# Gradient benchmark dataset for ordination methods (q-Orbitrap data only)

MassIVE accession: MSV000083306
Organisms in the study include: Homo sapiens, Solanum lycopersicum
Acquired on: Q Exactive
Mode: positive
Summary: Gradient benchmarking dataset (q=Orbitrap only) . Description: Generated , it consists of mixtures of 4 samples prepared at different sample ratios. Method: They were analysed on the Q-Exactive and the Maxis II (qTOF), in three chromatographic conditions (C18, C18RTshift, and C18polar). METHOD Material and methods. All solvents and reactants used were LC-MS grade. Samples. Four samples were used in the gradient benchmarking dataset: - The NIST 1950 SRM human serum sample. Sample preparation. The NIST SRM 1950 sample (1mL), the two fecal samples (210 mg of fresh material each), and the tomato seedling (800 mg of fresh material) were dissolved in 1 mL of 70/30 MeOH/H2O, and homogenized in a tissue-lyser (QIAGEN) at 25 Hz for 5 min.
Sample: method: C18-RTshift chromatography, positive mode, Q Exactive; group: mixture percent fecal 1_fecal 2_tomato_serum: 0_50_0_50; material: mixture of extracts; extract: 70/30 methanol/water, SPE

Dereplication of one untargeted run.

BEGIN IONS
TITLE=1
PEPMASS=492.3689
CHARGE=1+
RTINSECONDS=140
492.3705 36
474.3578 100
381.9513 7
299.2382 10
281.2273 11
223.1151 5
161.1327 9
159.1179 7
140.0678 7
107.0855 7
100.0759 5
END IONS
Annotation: Composition C29H50NO5+; not identified further. Estimated probability 0.96.
Peak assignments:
m/z 492.3705 precursor
m/z 474.3578 C29H48NO4+ (loss of H2O)
m/z 299.2382 C21H31O+
m/z 161.1327 C12H17+
m/z 159.1179 C12H15+
m/z 107.0855 C8H11+
m/z 100.0759 C5H10NO+

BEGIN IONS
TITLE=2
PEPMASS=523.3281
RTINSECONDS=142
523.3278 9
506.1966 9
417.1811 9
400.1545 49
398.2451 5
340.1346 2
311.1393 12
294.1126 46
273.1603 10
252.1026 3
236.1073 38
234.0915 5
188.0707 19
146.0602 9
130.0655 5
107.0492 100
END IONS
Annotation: No annotation.

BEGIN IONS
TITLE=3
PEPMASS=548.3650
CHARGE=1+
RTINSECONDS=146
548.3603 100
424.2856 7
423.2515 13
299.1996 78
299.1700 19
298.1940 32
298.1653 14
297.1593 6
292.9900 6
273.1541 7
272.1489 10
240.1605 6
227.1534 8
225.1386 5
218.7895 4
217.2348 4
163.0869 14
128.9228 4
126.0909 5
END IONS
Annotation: No confident match or formula.

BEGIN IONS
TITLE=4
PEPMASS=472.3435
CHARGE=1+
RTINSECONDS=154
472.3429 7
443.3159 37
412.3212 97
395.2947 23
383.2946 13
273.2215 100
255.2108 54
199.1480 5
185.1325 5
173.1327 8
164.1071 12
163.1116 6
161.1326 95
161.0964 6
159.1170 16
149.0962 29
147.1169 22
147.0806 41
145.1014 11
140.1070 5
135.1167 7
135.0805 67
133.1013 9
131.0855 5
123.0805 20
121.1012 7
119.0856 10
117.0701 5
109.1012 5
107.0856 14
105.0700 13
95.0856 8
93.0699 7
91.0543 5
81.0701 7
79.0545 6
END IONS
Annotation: Composition C29H46NO4+; not identified further. Class: Steroids and steroid derivatives. Estimated probability 0.99.
Peak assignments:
m/z 472.3429 precursor
m/z 443.3159 C28H43O4+ (loss of CH3N)
m/z 412.3212 C27H42NO2+ (loss of C2H4O2)
m/z 395.2947 C27H39O2+ (loss of C2H7NO2)
m/z 383.2946 C26H39O2+ (loss of C3H7NO2)
m/z 273.2215 C19H29O+
m/z 255.2108 C19H27+
m/z 199.1480 C15H19+
m/z 185.1325 C14H17+
m/z 173.1327 C13H17+
m/z 164.1071 C10H14NO+
m/z 163.1116 C11H15O+
m/z 161.1326 C12H17+
m/z 161.0964 C11H13O+
m/z 159.1170 C12H15+
m/z 149.0962 C10H13O+
m/z 147.1169 C11H15+
m/z 147.0806 C10H11O+
m/z 145.1014 C11H13+
m/z 140.1070 C8H14NO+
m/z 135.1167 C10H15+
m/z 135.0805 C9H11O+
m/z 133.1013 C10H13+
m/z 131.0855 C10H11+
m/z 123.0805 C8H11O+
m/z 119.0856 C9H11+
m/z 117.0701 C9H9+
m/z 109.1012 C8H13+
m/z 107.0856 C8H11+
m/z 105.0700 C8H9+
m/z 95.0856 C7H11+
m/z 93.0699 C7H9+
m/z 91.0543 C7H7+
m/z 81.0701 C6H9+
m/z 79.0545 C6H7+

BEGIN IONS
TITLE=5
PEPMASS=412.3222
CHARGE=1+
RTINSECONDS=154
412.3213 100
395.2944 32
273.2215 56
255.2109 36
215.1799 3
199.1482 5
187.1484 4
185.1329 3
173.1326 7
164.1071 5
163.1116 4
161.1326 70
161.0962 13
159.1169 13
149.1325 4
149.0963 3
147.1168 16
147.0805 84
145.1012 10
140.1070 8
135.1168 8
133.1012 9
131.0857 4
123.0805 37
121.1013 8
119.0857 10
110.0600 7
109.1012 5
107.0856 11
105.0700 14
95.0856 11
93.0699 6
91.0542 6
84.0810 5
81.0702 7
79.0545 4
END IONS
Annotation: Best ion formula, uncertain: C27H42NO2+. Estimated probability 0.90.
Peak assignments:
m/z 412.3213 precursor
m/z 395.2944 C27H39O2+ (loss of NH3)
m/z 273.2215 C19H29O+
m/z 255.2109 C19H27+
m/z 199.1482 C15H19+
m/z 187.1484 C14H19+
m/z 173.1326 C13H17+
m/z 164.1071 C10H14NO+
m/z 163.1116 C11H15O+
m/z 161.1326 C12H17+
m/z 161.0962 C11H13O+
m/z 159.1169 C12H15+
m/z 149.1325 C11H17+
m/z 147.1168 C11H15+
m/z 147.0805 C10H11O+
m/z 145.1012 C11H13+
m/z 140.1070 C8H14NO+
m/z 135.1168 C10H15+
m/z 133.1012 C10H13+
m/z 131.0857 C10H11+
m/z 123.0805 C8H11O+
m/z 119.0857 C9H11+
m/z 110.0600 C6H8NO+
m/z 109.1012 C8H13+
m/z 107.0856 C8H11+
m/z 105.0700 C8H9+
m/z 95.0856 C7H11+
m/z 93.0699 C7H9+
m/z 91.0542 C7H7+
m/z 84.0810 C5H10N+
m/z 81.0702 C6H9+
m/z 79.0545 C6H7+

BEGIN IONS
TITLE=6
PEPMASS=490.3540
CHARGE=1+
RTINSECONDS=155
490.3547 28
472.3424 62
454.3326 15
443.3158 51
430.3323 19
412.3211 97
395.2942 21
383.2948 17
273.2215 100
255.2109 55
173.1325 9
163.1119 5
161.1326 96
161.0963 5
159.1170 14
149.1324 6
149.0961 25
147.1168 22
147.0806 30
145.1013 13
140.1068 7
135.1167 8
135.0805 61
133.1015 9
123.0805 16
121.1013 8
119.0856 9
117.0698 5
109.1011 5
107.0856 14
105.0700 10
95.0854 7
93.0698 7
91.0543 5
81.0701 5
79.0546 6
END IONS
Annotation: Composition C29H48NO5+; not identified further. Estimated probability 0.97.
Peak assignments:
m/z 490.3547 precursor
m/z 472.3424 C29H46NO4+ (loss of H2O)
m/z 454.3326 C29H44NO3+ (loss of 2 H2O)
m/z 443.3158 C28H43O4+ (loss of CH5NO)
m/z 430.3323 C27H44NO3+ (loss of C2H4O2)
m/z 412.3211 C27H42NO2+ (loss of C2H6O3)
m/z 395.2942 C27H39O2+ (loss of C2H9NO3)
m/z 383.2948 C26H39O2+
m/z 273.2215 C19H29O+
m/z 255.2109 C19H27+
m/z 173.1325 C13H17+
m/z 163.1119 C11H15O+
m/z 161.1326 C12H17+
m/z 161.0963 C11H13O+
m/z 159.1170 C12H15+
m/z 149.1324 C11H17+
m/z 149.0961 C10H13O+
m/z 147.1168 C11H15+
m/z 147.0806 C10H11O+
m/z 145.1013 C11H13+
m/z 140.1068 C8H14NO+
m/z 135.1167 C10H15+
m/z 135.0805 C9H11O+
m/z 133.1015 C10H13+
m/z 123.0805 C8H11O+
m/z 119.0856 C9H11+
m/z 117.0698 C9H9+
m/z 109.1011 C8H13+
m/z 107.0856 C8H11+
m/z 105.0700 C8H9+
m/z 95.0854 C7H11+
m/z 93.0698 C7H9+
m/z 91.0543 C7H7+
m/z 81.0701 C6H9+
m/z 79.0546 C6H7+

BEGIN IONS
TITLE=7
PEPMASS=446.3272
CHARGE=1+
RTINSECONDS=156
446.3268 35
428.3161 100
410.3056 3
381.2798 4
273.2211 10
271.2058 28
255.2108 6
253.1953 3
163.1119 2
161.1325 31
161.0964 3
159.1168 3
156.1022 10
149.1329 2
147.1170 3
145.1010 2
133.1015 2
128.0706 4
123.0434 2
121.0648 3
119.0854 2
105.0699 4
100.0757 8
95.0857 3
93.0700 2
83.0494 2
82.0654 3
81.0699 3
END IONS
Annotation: Composition C27H44NO4+; not identified further. Estimated probability 1.00.
Peak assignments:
m/z 446.3268 precursor
m/z 428.3161 C27H42NO3+ (loss of H2O)
m/z 273.2211 C19H29O+
m/z 271.2058 C19H27O+
m/z 255.2108 C19H27+
m/z 161.1325 C12H17+
m/z 156.1022 C8H14NO2+
m/z 105.0699 C8H9+
m/z 100.0757 C5H10NO+

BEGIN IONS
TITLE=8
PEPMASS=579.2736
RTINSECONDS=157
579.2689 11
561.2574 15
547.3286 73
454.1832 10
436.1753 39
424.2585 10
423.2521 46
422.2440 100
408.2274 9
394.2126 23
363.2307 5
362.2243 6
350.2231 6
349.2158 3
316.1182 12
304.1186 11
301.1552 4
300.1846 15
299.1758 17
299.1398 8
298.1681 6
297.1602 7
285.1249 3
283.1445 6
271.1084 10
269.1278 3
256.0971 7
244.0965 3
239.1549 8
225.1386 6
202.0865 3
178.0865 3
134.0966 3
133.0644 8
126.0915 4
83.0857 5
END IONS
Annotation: Not annotated.

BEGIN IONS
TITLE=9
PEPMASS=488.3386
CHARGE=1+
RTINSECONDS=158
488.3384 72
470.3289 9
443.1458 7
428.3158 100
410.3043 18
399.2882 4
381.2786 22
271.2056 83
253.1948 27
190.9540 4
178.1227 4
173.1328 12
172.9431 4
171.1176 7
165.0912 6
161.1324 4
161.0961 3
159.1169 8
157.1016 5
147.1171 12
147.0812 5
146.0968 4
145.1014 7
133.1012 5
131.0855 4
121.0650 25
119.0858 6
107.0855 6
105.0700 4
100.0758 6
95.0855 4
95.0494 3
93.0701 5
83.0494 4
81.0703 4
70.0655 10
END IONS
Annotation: Composition C29H46NO5+; not identified further. Class: Steroids and steroid derivatives. Estimated probability 1.00.
Peak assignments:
m/z 488.3384 precursor
m/z 428.3158 C27H42NO3+ (loss of C2H4O2)
m/z 410.3043 C24H42O5+•
m/z 381.2786 C26H37O2+
m/z 271.2056 C19H27O+
m/z 253.1948 C19H25+
m/z 173.1328 C13H17+
m/z 171.1176 C13H15+
m/z 165.0912 C10H13O2+
m/z 159.1169 C12H15+
m/z 157.1016 C12H13+
m/z 147.1171 C11H15+
m/z 147.0812 C10H11O+
m/z 146.0968 C10H12N+
m/z 145.1014 C11H13+
m/z 133.1012 C10H13+
m/z 121.0650 C8H9O+
m/z 119.0858 C9H11+
m/z 107.0855 C8H11+
m/z 100.0758 C5H10NO+
m/z 93.0701 C7H9+
m/z 81.0703 C6H9+
m/z 70.0655 C4H8N+

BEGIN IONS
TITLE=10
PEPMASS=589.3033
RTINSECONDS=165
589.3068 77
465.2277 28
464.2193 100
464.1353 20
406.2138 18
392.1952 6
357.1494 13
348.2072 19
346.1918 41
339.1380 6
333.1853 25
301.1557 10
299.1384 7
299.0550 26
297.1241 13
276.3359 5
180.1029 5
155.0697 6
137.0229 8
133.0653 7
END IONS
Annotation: Unknown.

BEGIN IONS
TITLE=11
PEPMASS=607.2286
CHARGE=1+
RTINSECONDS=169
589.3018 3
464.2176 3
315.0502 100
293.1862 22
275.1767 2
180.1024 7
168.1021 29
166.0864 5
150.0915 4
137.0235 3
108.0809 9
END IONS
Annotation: No confident match or formula.

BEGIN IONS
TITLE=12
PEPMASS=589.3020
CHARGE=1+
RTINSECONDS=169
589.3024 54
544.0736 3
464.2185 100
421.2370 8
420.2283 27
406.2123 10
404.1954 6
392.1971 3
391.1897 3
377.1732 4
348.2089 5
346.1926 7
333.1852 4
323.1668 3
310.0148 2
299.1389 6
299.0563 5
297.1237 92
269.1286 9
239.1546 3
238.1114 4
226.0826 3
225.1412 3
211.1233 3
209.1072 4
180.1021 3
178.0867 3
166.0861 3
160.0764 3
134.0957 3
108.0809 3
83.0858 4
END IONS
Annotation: Likely formula C33H40N4O6 ([M+H]+, ion C33H41N4O6+). Estimated probability 0.91.
Candidates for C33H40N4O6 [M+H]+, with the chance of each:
CCC1=C(C)C(C=c2[nH]c(=Cc3[nH]c(CC4NC(=O)C(C)=C4CC)c(C)c3CCC(=O)O)c(CCC(=O)O)c2C)=NC1=O (30%)
something else (70%)
Peak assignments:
m/z 589.3024 precursor
m/z 464.2185 C26H30N3O5+
m/z 421.2370 C27H33O4+
m/z 420.2283 C25H30N3O3+
m/z 406.2123 C24H28N3O3+
m/z 346.1926 C22H24N3O+
m/z 333.1852 C23H25O2+
m/z 299.1389 C17H19N2O3+
m/z 297.1237 C17H17N2O3+
m/z 269.1286 C16H17N2O2+
m/z 209.1072 C14H13N2+

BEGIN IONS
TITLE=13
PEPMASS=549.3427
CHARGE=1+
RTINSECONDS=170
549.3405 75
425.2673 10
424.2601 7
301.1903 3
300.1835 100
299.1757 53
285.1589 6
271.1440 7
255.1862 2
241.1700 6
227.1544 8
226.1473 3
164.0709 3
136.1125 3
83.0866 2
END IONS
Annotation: Not annotated.

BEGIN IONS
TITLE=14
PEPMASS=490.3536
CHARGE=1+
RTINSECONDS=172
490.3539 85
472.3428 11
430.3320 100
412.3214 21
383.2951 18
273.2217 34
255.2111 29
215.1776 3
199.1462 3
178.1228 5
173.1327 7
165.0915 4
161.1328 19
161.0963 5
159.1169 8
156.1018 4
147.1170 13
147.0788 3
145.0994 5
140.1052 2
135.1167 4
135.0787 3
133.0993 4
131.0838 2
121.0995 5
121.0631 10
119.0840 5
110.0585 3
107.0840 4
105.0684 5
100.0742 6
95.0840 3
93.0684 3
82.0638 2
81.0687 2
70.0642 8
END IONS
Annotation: Composition C29H48NO5+; not identified further. Estimated probability 1.00.
Peak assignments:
m/z 490.3539 precursor
m/z 472.3428 C29H46NO4+ (loss of H2O)
m/z 430.3320 C27H44NO3+ (loss of C2H4O2)
m/z 412.3214 C27H42NO2+ (loss of C2H6O3)
m/z 383.2951 C26H39O2+
m/z 273.2217 C19H29O+
m/z 255.2111 C19H27+
m/z 178.1228 C11H16NO+
m/z 173.1327 C13H17+
m/z 161.1328 C12H17+
m/z 161.0963 C11H13O+
m/z 159.1169 C12H15+
m/z 147.1170 C11H15+
m/z 70.0642 C4H8N+

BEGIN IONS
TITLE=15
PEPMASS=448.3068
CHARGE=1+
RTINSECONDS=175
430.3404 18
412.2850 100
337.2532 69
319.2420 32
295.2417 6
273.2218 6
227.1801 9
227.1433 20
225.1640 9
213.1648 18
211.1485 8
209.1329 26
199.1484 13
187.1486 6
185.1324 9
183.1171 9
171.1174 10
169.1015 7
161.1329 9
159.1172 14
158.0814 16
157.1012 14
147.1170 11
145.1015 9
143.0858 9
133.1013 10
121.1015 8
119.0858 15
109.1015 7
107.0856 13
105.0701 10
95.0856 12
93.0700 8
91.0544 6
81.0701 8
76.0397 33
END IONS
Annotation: Putatively glycocholic acid (C26H43NO6, [M+H-H2O]+): CC(CCC(=O)NCC(=O)O)C1CCC2C3C(O)CC4CC(O)CCC4(C)C3CC(O)C12C.
Peak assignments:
m/z 412.2850 C26H38NO3+ (loss of 2 H2O)
m/z 337.2532 C24H33O+
m/z 319.2420 C24H31+
m/z 227.1801 C17H23+
m/z 227.1433 C16H19O+
m/z 225.1640 C17H21+
m/z 213.1648 C16H21+
m/z 211.1485 C16H19+
m/z 209.1329 C16H17+
m/z 199.1484 C15H19+
m/z 187.1486 C14H19+
m/z 185.1324 C14H17+
m/z 183.1171 C14H15+
m/z 171.1174 C13H15+
m/z 169.1015 C13H13+
m/z 161.1329 C12H17+
m/z 159.1172 C12H15+
m/z 158.0814 C7H12NO3+ (piece *C(C)CCC(=O)NCC(=O)O)
m/z 157.1012 C12H13+
m/z 147.1170 C11H15+
m/z 145.1015 C11H13+
m/z 143.0858 C11H11+
m/z 133.1013 C10H13+
m/z 119.0858 C9H11+
m/z 109.1015 C8H13+
m/z 107.0856 C8H11+
m/z 105.0701 C8H9+
m/z 95.0856 C7H11+
m/z 93.0700 C7H9+
m/z 91.0544 C7H7+
m/z 81.0701 C6H9+
m/z 76.0397 C2H6NO2+

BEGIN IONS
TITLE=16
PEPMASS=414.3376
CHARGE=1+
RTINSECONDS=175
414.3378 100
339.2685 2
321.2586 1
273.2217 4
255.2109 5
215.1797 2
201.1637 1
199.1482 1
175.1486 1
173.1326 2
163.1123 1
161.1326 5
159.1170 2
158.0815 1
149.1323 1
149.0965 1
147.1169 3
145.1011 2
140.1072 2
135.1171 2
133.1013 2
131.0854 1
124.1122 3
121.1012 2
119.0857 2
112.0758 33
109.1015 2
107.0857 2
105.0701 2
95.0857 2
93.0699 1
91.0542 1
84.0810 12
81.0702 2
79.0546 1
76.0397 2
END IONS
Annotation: Composition C27H44NO2+; not identified further. Estimated probability 1.00.
Peak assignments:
m/z 414.3378 precursor
m/z 339.2685 C24H35O+ (loss of C3H9NO)
m/z 273.2217 C19H29O+
m/z 255.2109 C19H27+
m/z 215.1797 C16H23+
m/z 173.1326 C13H17+
m/z 161.1326 C12H17+
m/z 159.1170 C12H15+
m/z 149.0965 C10H13O+
m/z 147.1169 C11H15+
m/z 145.1011 C11H13+
m/z 140.1072 C8H14NO+
m/z 135.1171 C10H15+
m/z 133.1013 C10H13+
m/z 124.1122 C8H14N+
m/z 119.0857 C9H11+
m/z 112.0758 C6H10NO+
m/z 109.1015 C8H13+
m/z 107.0857 C8H11+
m/z 105.0701 C8H9+
m/z 95.0857 C7H11+
m/z 93.0699 C7H9+
m/z 84.0810 C5H10N+
m/z 81.0702 C6H9+
m/z 76.0397 C2H6NO2+

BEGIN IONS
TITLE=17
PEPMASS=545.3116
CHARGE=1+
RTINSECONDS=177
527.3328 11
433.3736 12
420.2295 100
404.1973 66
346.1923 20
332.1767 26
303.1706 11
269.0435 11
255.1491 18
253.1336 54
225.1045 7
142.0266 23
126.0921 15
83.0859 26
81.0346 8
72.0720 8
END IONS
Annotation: Unknown.

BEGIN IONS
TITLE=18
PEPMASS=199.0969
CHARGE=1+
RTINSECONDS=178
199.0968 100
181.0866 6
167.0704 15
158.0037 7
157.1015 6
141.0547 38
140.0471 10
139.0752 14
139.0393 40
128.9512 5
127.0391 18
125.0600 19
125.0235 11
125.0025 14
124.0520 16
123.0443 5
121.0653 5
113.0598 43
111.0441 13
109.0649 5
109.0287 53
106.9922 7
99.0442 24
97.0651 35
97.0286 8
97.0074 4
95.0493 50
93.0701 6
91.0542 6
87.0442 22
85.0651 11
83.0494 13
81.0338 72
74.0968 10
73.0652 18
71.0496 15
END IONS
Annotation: Likely formula C10H14O4 ([M+H]+, ion C10H15O4+). Estimated probability 0.74.
Candidates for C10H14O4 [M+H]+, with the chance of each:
2-[5-(methoxymethyl)furan-2-yl]-1,3-dioxane, COCc1ccc(C2OCCCO2)o1 (19%)
something else (81%)
Peak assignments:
m/z 199.0968 precursor
m/z 181.0866 C10H13O3+ (loss of H2O)
m/z 167.0704 C9H11O3+ (loss of CH4O)
m/z 141.0547 C7H9O3+ (loss of C3H6O)
m/z 140.0471 C7H8O3+•
m/z 139.0752 C8H11O2+ (loss of C2H4O2)
m/z 139.0393 C7H7O3+ (loss of C3H8O)
m/z 127.0391 C6H7O3+ (loss of C4H8O)
m/z 125.0600 C7H9O2+ (loss of C3H6O2)
m/z 125.0235 C6H5O3+ (loss of C4H10O)
m/z 124.0520 C7H8O2+•
m/z 123.0443 C7H7O2+ (loss of C3H8O2)
m/z 121.0653 C8H9O+ (loss of C2H6O3)
m/z 113.0598 C6H9O2+ (loss of C4H6O2)
m/z 111.0441 C6H7O2+ (loss of C4H8O2)
m/z 109.0649 C7H9O+ (loss of C3H6O3)
m/z 109.0287 C6H5O2+ (loss of C4H10O2)
m/z 99.0442 C5H7O2+
m/z 97.0651 C6H9O+
m/z 97.0286 C5H5O2+
m/z 95.0493 C6H7O+
m/z 93.0701 C7H9+
m/z 91.0542 C7H7+
m/z 87.0442 C4H7O2+
m/z 85.0651 C5H9O+
m/z 83.0494 C5H7O+
m/z 81.0338 C5H5O+
m/z 73.0652 C4H9O+
m/z 71.0496 C4H7O+
